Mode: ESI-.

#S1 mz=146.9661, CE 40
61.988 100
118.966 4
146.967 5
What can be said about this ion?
Not annotated. RT = 2.2 min

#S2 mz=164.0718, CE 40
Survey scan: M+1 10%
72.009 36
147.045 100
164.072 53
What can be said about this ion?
Best structure, with high confidence: Phenylalanine, NC(Cc1ccccc1)C(=O)O (C9H11NO2, [M-H]-). (p = 0.97). RT = 2.4 min.
Structure candidates for C9H11NO2 [M-H]-, most likely first: Phenylalanine, NC(Cc1ccccc1)C(=O)O 97% | none of these 3%
Peak formulas, by exact mass: m/z 72.009 C2H2NO2- loss of C7H8 | m/z 147.045 C9H7O2- loss of NH3 | m/z 164.072 precursor

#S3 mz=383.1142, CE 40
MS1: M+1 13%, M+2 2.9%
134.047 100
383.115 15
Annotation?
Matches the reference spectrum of S-adenosylhomocysteine. Formula C14H20N6O5S, ion [M-H]-, structure n1(C2OC(CSCCC(N)C(=O)O)C(O)C2O)cnc2c(N)ncnc21. RT = 2.5 min.
Peak formulas, by exact mass: m/z 134.047 C5H4N5- deprotonated adenine | m/z 383.115 precursor

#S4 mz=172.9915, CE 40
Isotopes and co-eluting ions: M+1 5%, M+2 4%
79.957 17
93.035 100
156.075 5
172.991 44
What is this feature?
Best structure, with high confidence: Phenylsulfate, O=S(=O)(O)Oc1ccccc1 (C6H6O4S, [M-H]-). (p = 0.90). RT = 2.8 min.
Structure candidates for C6H6O4S [M-H]-, most likely first: Phenylsulfate, O=S(=O)(O)Oc1ccccc1 90% | none of these 10%
Peak formulas, by exact mass: m/z 93.035 C6H5O- from *Oc1ccccc1 | m/z 172.991 precursor

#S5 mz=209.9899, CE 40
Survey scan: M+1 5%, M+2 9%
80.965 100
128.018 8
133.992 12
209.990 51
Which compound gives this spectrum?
C5H8NO4S2-; most likely C5H9NO4S2 as [M-H]-. No structure assigned. (p = 0.99). RT = 2.9 min.
Peak formulas, by exact mass: m/z 80.965 HO3S- | m/z 128.018 C5H6NOS- loss of H2O3S | m/z 133.992 C3H4NO3S- loss of C2H4OS | m/z 209.990 precursor

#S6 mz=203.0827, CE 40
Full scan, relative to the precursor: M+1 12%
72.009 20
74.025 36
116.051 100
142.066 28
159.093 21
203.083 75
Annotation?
Neutral formula C11H12N2O2 ([M-H]-); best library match Tryptophan, SMILES NC(Cc1c[nH]c2ccccc12)C(=O)O. RT = 3.0 min.
Peak formulas, by exact mass: m/z 72.009 C2H2NO2- | m/z 74.025 C2H4NO2- glycinate | m/z 116.051 C8H6N- from *c1c[nH]c2ccccc12 | m/z 142.066 C10H8N- loss of CH3NO2 | m/z 159.093 C10H11N2- loss of CO2 | m/z 203.083 precursor

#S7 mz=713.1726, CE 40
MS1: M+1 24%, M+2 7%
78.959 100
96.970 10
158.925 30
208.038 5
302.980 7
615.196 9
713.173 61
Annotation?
No confident match or formula. RT = 3.6 min

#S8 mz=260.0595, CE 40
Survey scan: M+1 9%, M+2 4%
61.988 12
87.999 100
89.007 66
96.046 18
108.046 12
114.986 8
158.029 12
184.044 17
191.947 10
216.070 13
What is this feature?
Composition C10H14NO5S-; not identified further. (p = 0.99). RT = 3.8 min.
Peak formulas, by exact mass: m/z 89.007 C3H5OS- | m/z 96.046 C5H6NO- | m/z 108.046 C6H6NO- | m/z 114.986 C4H3O2S- | m/z 158.029 C6H8NO2S- | m/z 184.044 C8H10NO2S- loss of C2H4O3 | m/z 216.070 C9H14NO3S- loss of CO2

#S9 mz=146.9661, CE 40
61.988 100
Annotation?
Unassigned. RT = 3.9 min

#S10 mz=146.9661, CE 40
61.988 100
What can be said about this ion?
Not annotated. RT = 4.0 min

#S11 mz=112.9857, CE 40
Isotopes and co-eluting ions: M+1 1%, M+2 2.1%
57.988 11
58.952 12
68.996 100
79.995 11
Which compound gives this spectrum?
Composition C2F3O2-; not identified further. Likely class: Carboxylic acids and derivatives. (p = 0.94). RT = 4.2 min.
Peak formulas, by exact mass: m/z 68.996 CF3- loss of CO2

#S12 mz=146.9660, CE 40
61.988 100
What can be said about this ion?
No annotation. RT = 4.3 min

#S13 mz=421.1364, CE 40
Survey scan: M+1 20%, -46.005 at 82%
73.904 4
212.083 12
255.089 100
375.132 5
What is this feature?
Composition C18H21N4O8-; not identified further. Likely class: Pteridines and derivatives. (p = 1.00). RT = 4.5 min.
Peak formulas, by exact mass: m/z 212.083 C12H10N3O- | m/z 375.132 C17H19N4O6- loss of CH2O2

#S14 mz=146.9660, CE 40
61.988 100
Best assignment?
Not annotated. RT = 5.3 min

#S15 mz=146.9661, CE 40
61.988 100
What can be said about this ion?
No annotation. RT = 5.9 min

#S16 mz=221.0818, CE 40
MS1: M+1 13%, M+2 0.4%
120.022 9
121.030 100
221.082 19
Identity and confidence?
C12H13O4-; most likely C12H14O4 as [M-H]-. No structure assigned. (p = 1.00). RT = 6.3 min.
Peak formulas, by exact mass: m/z 121.030 C7H5O2- | m/z 221.082 precursor

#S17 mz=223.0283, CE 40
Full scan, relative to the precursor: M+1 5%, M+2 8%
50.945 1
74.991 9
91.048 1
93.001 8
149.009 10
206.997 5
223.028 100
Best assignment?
Ion C7H11O6S-; neutral C7H12O6S, RDBE 2; structure open. RT = 6.4 min.
Peak formulas, by exact mass: m/z 74.991 C2H3OS- | m/z 93.001 C2H5O2S- | m/z 149.009 C4H5O6- loss of C3H6S | m/z 206.997 C6H7O6S- loss of CH4 | m/z 223.028 precursor

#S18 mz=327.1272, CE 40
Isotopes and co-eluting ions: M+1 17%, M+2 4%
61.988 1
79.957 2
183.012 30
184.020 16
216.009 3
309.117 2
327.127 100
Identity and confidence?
C16H23O5S-; most likely C16H24O5S as [M-H]-. No structure assigned. (p = 1.00). RT = 6.5 min.
Structure candidates for C16H24O5S [M-H]-, most likely first: 9-(4-sulfophenyl)decanoic acid, CC(CCCCCCCC(=O)O)c1ccc(S(=O)(=O)O)cc1 46% | none of these 54%
Peak formulas, by exact mass: m/z 183.012 C8H7O3S- | m/z 184.020 C8H8O3S-• | m/z 309.117 C16H21O4S- loss of H2O | m/z 327.127 precursor

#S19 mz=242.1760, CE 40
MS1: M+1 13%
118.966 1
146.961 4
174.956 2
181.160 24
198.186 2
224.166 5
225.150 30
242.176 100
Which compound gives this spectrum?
C13H24NO3-; most likely C13H25NO3 as [M-H]-. No structure assigned. Likely class: Fatty Acyls. (p = 0.98). RT = 6.5 min.
Structure candidates for C13H25NO3 [M-H]-, most likely first: 13-amino-13-oxotridecanoic acid, NC(=O)CCCCCCCCCCCC(=O)O (in silico) 17% | none of these 83%
Peak formulas, by exact mass: m/z 181.160 C12H21O- loss of CH3NO2 | m/z 198.186 C12H24NO- loss of CO2 | m/z 224.166 C13H22NO2- loss of H2O | m/z 225.150 C13H21O3- loss of NH3 | m/z 242.176 precursor

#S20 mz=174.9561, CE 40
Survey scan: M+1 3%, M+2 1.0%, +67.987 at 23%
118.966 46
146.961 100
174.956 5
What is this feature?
No annotation. RT = 6.6 min

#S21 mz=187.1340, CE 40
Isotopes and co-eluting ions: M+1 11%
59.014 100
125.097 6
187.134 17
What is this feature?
Composition C10H19O3-; not identified further. (p = 1.00). RT = 7.0 min.
Peak formulas, by exact mass: m/z 59.014 C2H3O2- | m/z 125.097 C8H13O- loss of C2H6O2 | m/z 187.134 precursor

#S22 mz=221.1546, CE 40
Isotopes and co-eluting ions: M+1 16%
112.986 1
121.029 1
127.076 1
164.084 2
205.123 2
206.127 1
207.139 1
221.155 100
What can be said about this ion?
Composition C14H21O2-; not identified further. May be an in-source fragment. (p = 1.00). RT = 7.3 min.
Peak formulas, by exact mass: m/z 121.029 C7H5O2- | m/z 127.076 C7H11O2- loss of C7H10 | m/z 164.084 C10H12O2-• | m/z 205.123 C13H17O2- loss of CH4 | m/z 207.139 C13H19O2- loss of CH2 | m/z 221.155 precursor

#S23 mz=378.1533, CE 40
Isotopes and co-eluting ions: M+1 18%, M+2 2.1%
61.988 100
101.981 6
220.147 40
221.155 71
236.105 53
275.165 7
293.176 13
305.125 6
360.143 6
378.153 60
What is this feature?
Not annotated. RT = 7.4 min

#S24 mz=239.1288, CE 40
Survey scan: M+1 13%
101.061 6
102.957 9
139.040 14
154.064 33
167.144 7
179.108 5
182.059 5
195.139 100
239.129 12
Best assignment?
C13H19O4-; most likely C13H20O4 as [M-H]-. No structure assigned. (p = 0.97). RT = 7.4 min.
Structure candidates for C13H20O4 [M-H]-, most likely first: CC(C)CC(=O)C1=C(O)C(CC(C)C)OC1=O 7% | CC(C)(C)C(=O)C1(O)OC(=O)C=C1C(C)(C)C (in silico) 7% | none of these 86%
Peak formulas, by exact mass: m/z 101.061 C5H9O2- | m/z 139.040 C7H7O3- | m/z 154.064 C8H10O3-• | m/z 167.144 C11H19O- loss of C2O3 | m/z 179.108 C11H15O2- loss of C2H4O2 | m/z 195.139 C12H19O2- loss of CO2 | m/z 239.129 precursor

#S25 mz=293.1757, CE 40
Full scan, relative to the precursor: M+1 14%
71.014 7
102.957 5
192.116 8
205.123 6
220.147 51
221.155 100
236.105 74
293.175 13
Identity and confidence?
No annotation. RT = 7.5 min

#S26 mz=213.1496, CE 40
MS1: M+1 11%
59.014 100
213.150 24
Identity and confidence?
Composition C12H21O3-; not identified further. (p = 0.92). RT = 7.6 min.
Peak formulas, by exact mass: m/z 59.014 C2H3O2- | m/z 213.150 precursor

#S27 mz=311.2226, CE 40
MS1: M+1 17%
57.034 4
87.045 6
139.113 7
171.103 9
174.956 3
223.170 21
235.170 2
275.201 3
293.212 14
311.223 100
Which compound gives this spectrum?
Composition C18H31O4-; not identified further. Likely class: Fatty Acyls. (p = 1.00). RT = 8.0 min.
Peak formulas, by exact mass: m/z 57.034 C3H5O- | m/z 87.045 C4H7O2- | m/z 139.113 C9H15O- | m/z 171.103 C9H15O3- | m/z 223.170 C14H23O2- loss of C4H8O2 | m/z 235.170 C15H23O2- loss of C3H8O2 | m/z 275.201 C18H27O2- loss of 2 H2O | m/z 293.212 C18H29O3- loss of H2O | m/z 311.223 precursor

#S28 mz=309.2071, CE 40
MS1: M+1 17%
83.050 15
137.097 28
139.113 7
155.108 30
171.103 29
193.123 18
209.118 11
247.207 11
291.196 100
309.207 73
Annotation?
Composition C18H29O4-; not identified further. (p = 1.00). RT = 8.1 min.
Peak formulas, by exact mass: m/z 83.050 C5H7O- | m/z 137.097 C9H13O- | m/z 139.113 C9H15O- | m/z 155.108 C9H15O2- | m/z 171.103 C9H15O3- | m/z 193.123 C12H17O2- | m/z 209.118 C12H17O3- | m/z 247.207 C17H27O- loss of CH2O3 | m/z 291.196 C18H27O3- loss of H2O | m/z 309.207 precursor

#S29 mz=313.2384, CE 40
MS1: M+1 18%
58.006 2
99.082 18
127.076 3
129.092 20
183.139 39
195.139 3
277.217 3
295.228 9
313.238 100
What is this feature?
Lipid FA 18:1;O2 (C18H34O4, [M-H]-), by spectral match. RT = 8.3 min.
Peak formulas, by exact mass: m/z 99.082 C6H11O- | m/z 127.076 C7H11O2- | m/z 129.092 C7H13O2- | m/z 183.139 C11H19O2- | m/z 195.139 C12H19O2- | m/z 277.217 C18H29O2- loss of 2 H2O | m/z 295.228 C18H31O3- loss of H2O | m/z 313.238 precursor

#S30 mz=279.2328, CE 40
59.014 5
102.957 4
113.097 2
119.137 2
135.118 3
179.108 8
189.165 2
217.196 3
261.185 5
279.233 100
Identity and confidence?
C18H31O2-; most likely C18H32O2 as [M-H]-. No structure assigned. (p = 0.93). RT = 8.4 min.
Peak formulas, by exact mass: m/z 59.014 C2H3O2- | m/z 113.097 C7H13O- | m/z 135.118 C10H15- | m/z 179.108 C11H15O2- | m/z 189.165 C14H21- loss of C4H10O2 | m/z 217.196 C16H25- loss of C2H6O2 | m/z 279.233 precursor

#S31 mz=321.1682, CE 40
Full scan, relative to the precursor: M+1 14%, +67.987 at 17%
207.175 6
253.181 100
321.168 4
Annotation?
Composition C16H26NaO5-; not identified further. Another ion of the same compound would help confirm this. (p = 0.95). RT = 8.4 min.
Peak formulas, by exact mass: m/z 207.175 C14H23O- | m/z 253.181 C15H25O3- loss of CHNaO2 | m/z 321.168 precursor

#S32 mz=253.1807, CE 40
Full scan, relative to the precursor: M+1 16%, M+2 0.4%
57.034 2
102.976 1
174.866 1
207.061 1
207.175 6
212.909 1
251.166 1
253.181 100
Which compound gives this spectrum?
Composition C15H25O3-; not identified further. (p = 0.99). RT = 8.4 min.
Peak formulas, by exact mass: m/z 57.034 C3H5O- | m/z 207.175 C14H23O- loss of CH2O2 | m/z 253.181 precursor

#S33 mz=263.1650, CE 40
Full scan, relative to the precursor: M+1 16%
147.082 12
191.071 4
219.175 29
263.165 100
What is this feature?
C16H23O3-; most likely C16H24O3 as [M-H]-. No structure assigned. (p = 0.99). RT = 8.4 min.
Structure candidates for C16H24O3 [M-H]-, most likely first: Cc1cc(C(C)(C)CC(C)(C)C)cc(C(=O)O)c1O 13% | none of these 87%
Peak formulas, by exact mass: m/z 147.082 C10H11O- | m/z 191.071 C11H11O3- loss of C5H12 | m/z 219.175 C15H23O- loss of CO2 | m/z 263.165 precursor

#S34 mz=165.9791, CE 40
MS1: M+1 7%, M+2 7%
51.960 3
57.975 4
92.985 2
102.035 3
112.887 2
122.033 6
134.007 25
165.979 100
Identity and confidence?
Best structure, with high confidence: 2-Mercaptobenzothiazole, Sc1nc2ccccc2s1 (C7H5NS2, [M-H]-). Likely class: Benzothiazoles. (p = 0.93). RT = 8.5 min.
Structure candidates for C7H5NS2 [M-H]-, most likely first: 2-Mercaptobenzothiazole, Sc1nc2ccccc2s1 93% | none of these 7%
Peak formulas, by exact mass: m/z 57.975 CNS- | m/z 102.035 C7H4N- loss of S2 | m/z 134.007 C7H4NS- loss of S | m/z 165.979 precursor

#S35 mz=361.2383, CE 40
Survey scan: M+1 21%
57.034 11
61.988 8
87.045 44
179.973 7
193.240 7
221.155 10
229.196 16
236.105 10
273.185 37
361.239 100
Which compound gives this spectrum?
Composition C22H33O4-; not identified further. Likely class: Fatty Acyls. (p = 0.99). RT = 8.5 min.
Peak formulas, by exact mass: m/z 57.034 C3H5O- | m/z 87.045 C4H7O2- | m/z 221.155 C14H21O2- | m/z 229.196 C17H25- | m/z 236.105 C13H16O4-• | m/z 273.185 C18H25O2- loss of C4H8O2 | m/z 361.239 precursor

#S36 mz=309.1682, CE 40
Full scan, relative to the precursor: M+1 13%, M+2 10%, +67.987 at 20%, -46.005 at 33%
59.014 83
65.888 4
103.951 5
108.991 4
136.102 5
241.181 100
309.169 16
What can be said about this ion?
Composition C15H26NaO5-; not identified further. Another ion of the same compound would help confirm this. (p = 0.95). RT = 8.6 min.
Peak formulas, by exact mass: m/z 59.014 C2H3O2- | m/z 108.991 C3H2NaO3- | m/z 241.181 C14H25O3- loss of CHNaO2 | m/z 309.169 precursor

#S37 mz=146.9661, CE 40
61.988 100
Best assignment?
No confident match or formula. RT = 8.7 min

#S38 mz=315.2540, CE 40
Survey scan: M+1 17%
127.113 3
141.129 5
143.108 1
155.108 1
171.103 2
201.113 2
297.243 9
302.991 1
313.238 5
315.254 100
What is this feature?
9,10-Dihydroxystearic acid, C18H36O4, [M-H]-, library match (level 2). SMILES CCCCCCCCC(O)C(O)CCCCCCCC(=O)O Shorthand FA 18:0;O2. Chain, branch and double-bond positions are not determined. RT = 8.7 min.
Peak formulas, by exact mass: m/z 127.113 C8H15O- | m/z 141.129 C9H17O- | m/z 155.108 C9H15O2- | m/z 171.103 C9H15O3- | m/z 201.113 C10H17O4- | m/z 297.243 C18H33O3- loss of H2O | m/z 315.254 precursor

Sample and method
Organism or sample type: Mus musculus
Acquired on: Thermo Q Exactive HF hybrid Orbitrap
Preparation in this study: Tissue homogenized in methanol-acetonitrile-water, freeze-dried, redissolved in 50% methanol; UPLC BEH C18 with Q Exactive HF, positive and negative mode, DDA MS1 120,000 resolution, m/z 70-1050.
Method: negative mode, BEH C18
Time: 2 days
Material: brown adipose tissue
Treatment: room temperature control 23 C
Genotype: wild type
Title: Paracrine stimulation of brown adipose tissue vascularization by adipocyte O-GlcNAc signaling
